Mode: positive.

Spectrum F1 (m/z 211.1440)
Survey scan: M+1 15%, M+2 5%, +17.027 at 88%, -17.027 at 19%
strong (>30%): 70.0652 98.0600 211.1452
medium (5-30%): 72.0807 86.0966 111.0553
Ion formula C11H19N2O2+; adduct and structure open. Likely class: Carboxylic acids and derivatives. RT 18.9 min. CE 50.
Assigned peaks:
- m/z 211.1452 C11H19N2O2+ (precursor)
- m/z 111.0553 C5H7N2O+
- m/z 98.0600 C5H8NO+
- m/z 86.0966 C5H12N+
- m/z 72.0807 C4H10N+
- m/z 70.0652 C4H8N+

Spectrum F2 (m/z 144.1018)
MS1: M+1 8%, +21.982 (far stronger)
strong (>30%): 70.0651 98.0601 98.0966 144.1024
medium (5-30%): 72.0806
Ion formula C7H14NO2+; adduct and structure open. Likely class: Carboxylic acids and derivatives. RT 18.9 min. CE 50.
Assigned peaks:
- m/z 144.1024 C7H14NO2+ (precursor)
- m/z 98.0966 C6H12N+
- m/z 98.0601 C5H8NO+
- m/z 72.0806 C4H10N+
- m/z 70.0651 C4H8N+

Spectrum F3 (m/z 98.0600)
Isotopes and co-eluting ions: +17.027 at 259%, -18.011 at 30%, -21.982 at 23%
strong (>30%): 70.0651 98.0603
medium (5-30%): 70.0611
Ion formula C5H8NO+; adduct and structure open. RT 18.9 min. CE 50.
Assigned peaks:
- m/z 98.0603 C5H8NO+ (precursor)
- m/z 70.0651 C4H8N+

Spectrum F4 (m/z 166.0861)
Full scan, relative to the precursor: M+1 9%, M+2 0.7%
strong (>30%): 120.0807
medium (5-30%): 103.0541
Putatively Phenylalanine (C9H11NO2, [M+H]+): O=C(O)C(N)Cc1ccccc1. Belongs to Organic acids and derivatives > Carboxylic acids and derivatives. RT 18.9 min. CE 50.
Assigned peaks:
- m/z 120.0807 C8H10N+
- m/z 103.0541 C8H7+

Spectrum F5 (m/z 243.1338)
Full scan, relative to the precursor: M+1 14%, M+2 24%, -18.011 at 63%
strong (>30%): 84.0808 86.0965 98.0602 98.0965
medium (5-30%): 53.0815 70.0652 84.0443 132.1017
Ion formula C11H19N2O4+; adduct and structure open. RT 19.0 min. CE 50.
Assigned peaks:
- m/z 132.1017 C6H14NO2+
- m/z 98.0965 C6H12N+
- m/z 98.0602 C5H8NO+
- m/z 86.0965 C5H12N+
- m/z 84.0808 C5H10N+
- m/z 84.0443 C4H6NO+
- m/z 70.0652 C4H8N+

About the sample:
Species: Escherichia coli
Acquired on: Thermo Orbitrap Exploris 240
Dose: 4x MIC
Material: culture supernatant
Strain: clinical isolate
Time: 4 h
Title: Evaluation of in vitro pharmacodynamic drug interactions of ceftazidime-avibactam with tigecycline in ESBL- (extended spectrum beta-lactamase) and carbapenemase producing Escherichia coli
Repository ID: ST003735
